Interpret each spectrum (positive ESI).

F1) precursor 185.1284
strong (>30%): 185.1286 [C9H17N2O2+ (precursor)] 126.0909 [C7H12NO+ loss of C2H5NO]
medium (5-30%): 146.0596 143.1185 125.1075 [C7H13N2+ loss of C2H4O2] 118.0641 [C8H8N+ loss of CH9NO2] 115.0544 84.9590 144.0775 142.0649
weak (<5%): 100.0742 98.0614 170.0603 127.0973 143.0720
Result: Likely formula C9H16N2O2 ([M+H]+, ion C9H17N2O2+). Confidence 0.91. RT 2.0 min.
Candidates for C9H16N2O2 [M+H]+, with the chance of each: N-[3-(2-oxopyrrolidin-1-yl)propyl]acetamide, CC(=O)NCCCN1CCCC1=O, p=38% | N-(4-acetamidobutyl)prop-2-enamide, C=CC(=O)NCCCCNC(C)=O (in silico), p=3% | not listed, p=59%

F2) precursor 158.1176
strong (>30%): 112.1111 [C7H14N+ loss of CH2O2] 158.1183 [C8H16NO2+ (precursor)]
medium (5-30%): 112.0784 99.0179 118.0648 102.0057 95.0861 [C7H11+ loss of CH5NO2] 112.9538 113.0987 120.9586 131.9736 113.1112 132.0763 118.0885 130.0647 112.0575
weak (<5%): 117.0545 106.9914
Result: The ion is C8H16NO2+. Confidence 0.91. RT 2.0 min.
Candidates for C8H15NO2 [M+H]+, with the chance of each: NC(C(=O)O)C1CCCCC1, p=11% | not listed, p=89%

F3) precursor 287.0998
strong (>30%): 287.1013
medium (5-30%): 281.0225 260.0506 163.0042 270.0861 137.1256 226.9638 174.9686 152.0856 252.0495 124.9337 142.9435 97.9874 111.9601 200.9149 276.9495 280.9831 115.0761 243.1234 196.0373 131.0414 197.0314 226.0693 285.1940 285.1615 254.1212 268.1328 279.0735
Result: Not annotated. RT 2.4 min.

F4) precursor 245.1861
strong (>30%): 86.0962 [C5H12N+]
medium (5-30%): 245.1852 [C12H25N2O3+ (precursor)] 87.0995 199.1818 132.1017 [C6H14NO2+] 210.1469
Result: Likely formula C12H24N2O3 ([M+H]+, ion C12H25N2O3+). Confidence 0.97. RT 2.6 min.
Candidates for C12H24N2O3 [M+H]+, with the chance of each: Leucylleucine, CC(C)CC(N)C(=O)NC(CC(C)C)C(=O)O, p=35% | H-Leu-Ile-OH, CCC(C)C(NC(=O)C(N)CC(C)C)C(=O)O, p=15% | H-Ile-Leu-OH, CCC(C)C(N)C(=O)NC(CC(C)C)C(=O)O, p=5% | not listed, p=45%

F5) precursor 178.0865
strong (>30%): 132.0797 [C9H10N+ loss of CH2O2] 178.0849 [C10H12NO2+ (precursor)]
medium (5-30%): 149.0082 117.0596 116.9814 114.9722 103.0744 134.9428 89.0604 96.0910 76.9284 133.0855 154.0394 130.0612 133.9879 132.9678 123.0188 150.9705 159.1158 132.0038
Result: The ion is C10H12NO2+. Confidence 0.93. RT 3.1 min.

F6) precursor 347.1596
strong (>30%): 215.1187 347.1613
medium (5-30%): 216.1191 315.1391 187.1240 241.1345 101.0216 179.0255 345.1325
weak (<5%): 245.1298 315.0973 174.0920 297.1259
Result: Unassigned. RT 4.2 min.

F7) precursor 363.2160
strong (>30%): 363.2165 [C21H31O5+ (precursor)]
medium (5-30%): 121.0642 [C8H9O+] 327.1933 309.1881 269.1895 [C19H25O+ loss of C2H6O4] 267.1737 [C19H23O+ loss of C2H8O4] 147.1157 [C11H15+] 297.1842 [C20H25O2+ loss of CH6O3] 361.1963 163.1116 [C11H15O+] 129.0697 [C10H9+] 155.0859 [C12H11+] 161.0998 291.1773 97.0641 [C6H9O+] 345.2050 [C21H29O4+ loss of H2O] 121.1014 [C9H13+] 175.1108 [C12H15O+] 165.0694 [C13H9+]
weak (<5%): 241.1573 [C17H21O+] 189.1270 [C13H17O+] 239.1378 149.0947 [C10H13O+] 185.0966 223.1488 221.1333 183.1207 346.2199
Result: [M+H]+ of C21H30O5: Hydrocortisone, CC12CCC(=O)C=C1CCC1C2C(O)CC2(C)C1CCC2(O)C(=O)CO, or an isomer much like it. Confidence 0.93. RT 4.4 min.
Candidates for C21H30O5 [M+H]+, with the chance of each: Hydrocortisone, CC12CCC(=O)C=C1CCC1C2C(O)CC2(C)C1CCC2(O)C(=O)CO, p=43% | CC12CCC(=O)C=C1CCC1(O)C2CCC2(C)C1CCC2(O)C(=O)CO, p=12% | 18-hydroxycorticosterone, CC12CCC(=O)C=C1CCC1C2C(O)CC2(CO)C(C(=O)CO)CCC12, p=10% | CC12CCC(=O)C=C1CCC1C2CCC2(C)C(O)(C(=O)CO)CCC12O, p=7% | CC12CCC(=O)C=C1CCC1C2CCC2(C)C1C(O)CC2(O)C(=O)CO, p=5% | not listed, p=23%

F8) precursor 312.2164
strong (>30%): 312.2172 [C17H30NO4+ (precursor)] 85.0280 [C4H5O2+]
medium (5-30%): 123.1170 [C9H15+] 253.1409 144.1001 85.0119
weak (<5%): 133.1040 255.0958 233.0405 158.0548 235.1302 205.0431 101.0580 179.1056 [C11H15O2+] 183.0269 251.0771 204.0294 258.0329 113.0584 [C6H9O2+] 266.9064 112.9889 181.0149 227.1206 240.0726 178.0618 99.0260 102.0894 258.1761
Result: The ion is C17H30NO4+. Confidence 0.96. RT 4.6 min.

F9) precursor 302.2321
strong (>30%): 302.2332 [C16H32NO4+ (precursor)] 85.0274 [C4H5O2+]
medium (5-30%): 243.1613 243.0534
weak (<5%): 241.0944 251.1151 259.1820 284.0580 239.1248 135.0145 108.0975 126.9708 292.0273 300.2619 153.0927 202.1021 141.1250 118.1528 268.1136 201.0500 226.1710 285.0723 290.0153 246.0231 151.0701 175.0703 187.1138 83.0216
Result: The ion is C16H32NO4+. Confidence 0.93. RT 4.8 min.

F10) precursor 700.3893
strong (>30%): 204.0866 [C8H14NO5+]
medium (5-30%): 222.0973 [C8H16NO6+] 138.0544 [C7H8NO2+] 186.0755 [C8H12NO4+] 285.2581 168.0651 [C8H10NO3+] 144.0654 [C6H10NO3+] 205.0909 126.0538 [C6H8NO2+]
Result: The ion is C35H58NO13+. Confidence 0.92. RT 4.8 min.

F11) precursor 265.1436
strong (>30%): 151.0748 [C9H11O2+]
medium (5-30%): 152.0791 247.1334 189.0940
weak (<5%): 229.1224 [C15H17O2+ loss of 2 H2O] 152.9572 123.0802 [C8H11O+]
Result: Likely formula C15H20O4 ([M+H]+, ion C15H21O4+). Confidence 0.94. RT 5.0 min.
Candidates for C15H20O4 [M+H]+, with the chance of each: Gamma-CEHC, Cc1c(O)cc2c(c1C)OC(C)(CCC(=O)O)CC2, p=30% | Cc1cc(O)c(C)c2c1OC(C)(CCC(=O)O)CC2, p=19% | Cc1cc2c(c(C)c1O)CC(CC(=O)O)C(C)(C)O2, p=14% | Cc1cc2c(c(C)c1O)CCC(C)(CCC(=O)O)O2, p=5% | not listed, p=32%

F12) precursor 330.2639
strong (>30%): 330.2660 [C18H36NO4+ (precursor)] 85.0281 [C4H5O2+]
medium (5-30%): 271.1894 [C15H27O4+ loss of C3H9N]
weak (<5%): 85.0981
Result: Lipid: CAR 11:0 (C18H35NO4, [M+H]+). Branching and the place of the chain on the backbone are not determined. RT 5.8 min.

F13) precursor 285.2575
strong (>30%): 285.2578 [C21H33+ (precursor)]
medium (5-30%): 95.0847 [C7H11+] 149.1337 189.1639 [C14H21+ loss of C7H12] 109.1017 [C8H13+] 203.1800 81.0699 [C6H9+] 175.1481 [C13H19+] 135.1182 123.1163 [C9H15+] 161.1329 107.0854 [C8H11+] 229.1951 [C17H25+ loss of C4H8] 121.1008 [C9H13+] 215.1788 [C16H23+ loss of C5H10] 147.1160 [C11H15+]
weak (<5%): 245.0783 133.1000 [C10H13+] 163.1459 190.1668 79.0536 [C6H7+] 97.1005 [C7H13+] 93.0686 [C7H9+] 96.0892 145.0999 [C11H13+] 83.0855 [C6H11+] 119.0839 217.1948 [C16H25+ loss of C5H8]
Result: The ion is C21H33+. Confidence 1.00. RT 5.9 min.
Candidates, with the chance of each: pregnanediol, CC(O)C1CCC2C3CCC4CC(O)CCC4(C)C3CCC12C as [M+H-2H2O]+, p=30% | C=C1CCC(=CC=C2CCCC3(C)C(C)CCC23)CC1C as [M+H]+, p=6% | bolasterone m, CC1CC2CC(O)CCC2(C)C2CCC3(C)C(CCC3(C)O)C12 as [M+H-2H2O]+, p=3% | not listed, p=61%

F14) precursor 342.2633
strong (>30%): 342.2641 [C19H36NO4+ (precursor)]
medium (5-30%): 85.0278 [C4H5O2+] 283.1916
weak (<5%): 240.2331 288.1522 163.1449 190.9785 306.2439 206.9915 241.1148 83.0884 169.1285 268.1436 144.0960 169.0915 221.1624 304.1727 174.9586 181.1248 307.2250 [C19H31O3+ loss of H2O + NH3]
Result: The ion is C19H36NO4+. Confidence 0.99. RT 5.9 min.

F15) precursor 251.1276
strong (>30%): 209.1174 [C12H17O3+ loss of C2H2O]
medium (5-30%): 210.1218 153.0538 [C8H9O3+ loss of C6H10O] 139.0386 [C7H7O3+]
weak (<5%): 135.0424
Result: The ion is C14H19O4+. Confidence 1.00. RT 6.3 min.
Candidates, with the chance of each: CCCCCc1oc(CCC(=O)O)c(C(=O)O)c1C as [M+H-H2O]+, p=12% | (7-methoxy-2,2-dimethyl-3,4-dihydrochromen-6-yl) acetate, COc1cc2c(cc1OC(C)=O)CCC(C)(C)O2 as [M+H]+, p=10% | not listed, p=78%

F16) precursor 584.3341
strong (>30%): 184.0731 566.3233 [C30H49NO7P+ loss of H2O] 104.1066 [C5H14NO+]
medium (5-30%): 567.3268 568.3345 124.9990 [C2H6O4P+] 185.0755 584.3374 [C30H51NO8P+ (precursor)] 86.0967 [C5H12N+]
Result: Likely formula C30H50NO8P ([M+H]+, ion C30H51NO8P+). Likely class: Glycerophospholipids. Confidence 0.95. RT 6.3 min.

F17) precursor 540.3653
strong (>30%): 184.0730 540.3673 [C26H55NO8P+ (precursor)]
medium (5-30%): 104.1070 [C5H14NO+] 124.9988 [C2H6O4P+] 520.3286 258.1077 166.0634 538.3518 86.0956 [C5H12N+]
weak (<5%): 523.3627 451.1968 423.0791
Result: The ion is C26H55NO8P+. Likely class: Glycerophospholipids. Confidence 0.90. RT 6.5 min.

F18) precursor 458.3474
strong (>30%): 458.3498 [C25H48NO6+ (precursor)]
medium (5-30%): 410.8355 184.0713 280.1573 456.6582 199.0073 275.1817 241.1531 182.0811 [C9H12NO3+] 434.0460 119.0842 [C9H11+] 283.1868 414.1203 413.1997 144.0999 247.2437 280.0183 248.9559 371.1910 85.0268 98.1053 125.0677 400.2615 411.1432 456.6858 181.0681 183.1714 384.2513
Result: Fragments are those of a acylcarnitine. Mass fits CAR 18:1;O2, C25H47NO6, as [M+H]+. The places of the oxygens and of any double bond are not determined. RT 6.7 min.

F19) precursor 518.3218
strong (>30%): 184.0732
medium (5-30%): 518.3208 [C26H49NO7P+ (precursor)] 124.9988 [C2H6O4P+] 86.0962 185.0735
Result: Lipid LPC 18:3 (C26H48NO7P, [M+H]+), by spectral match. RT 7.0 min.

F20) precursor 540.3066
strong (>30%): 184.0723 540.3056 104.1062 [C5H14NO+] 481.2335
medium (5-30%): 86.0959 [C5H12N+] 124.9976 482.2371 146.9814 [C2H5NaO4P+] 537.8010 335.2603 185.0763 538.2996
weak (<5%): 537.2952
Result: The ion is C26H48NNaO7P+. Likely class: Glycerophospholipids. This ion alone may not settle the call. Confidence 0.90. RT 7.1 min.

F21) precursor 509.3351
strong (>30%): 184.0729
medium (5-30%): 509.3398 124.9989 [C2H6O4P+] 185.0775 86.0963 [C5H12N+]
Result: The ion is C24H50N2O7P+. Confidence 0.95. RT 7.2 min.
Candidates for C24H49N2O7P [M+H]+, with the chance of each: CCCCCCCCCCCCCCCC(=O)NC(COP(=O)([O-])OCC[N+](C)(C)C)C(=O)O, p=14% | not listed, p=86%

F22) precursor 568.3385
strong (>30%): 184.0732
medium (5-30%): 568.3392 [C30H51NO7P+ (precursor)] 566.3234 124.9994 [C2H6O4P+] 146.9819 507.2458 86.0959 [C5H12N+] 185.0774
Result: The ion is C30H51NO7P+. Likely class: Glycerophospholipids. Confidence 0.99. RT 7.5 min.

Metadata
Source: Homo sapiens
Instrument: maXis 4G
Preparation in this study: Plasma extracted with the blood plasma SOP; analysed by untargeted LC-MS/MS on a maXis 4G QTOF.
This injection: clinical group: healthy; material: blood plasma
Data set: Nobel twin study blood plasma
Tags: blood, serum, twins, NAFLD, Cirrhosis
MassIVE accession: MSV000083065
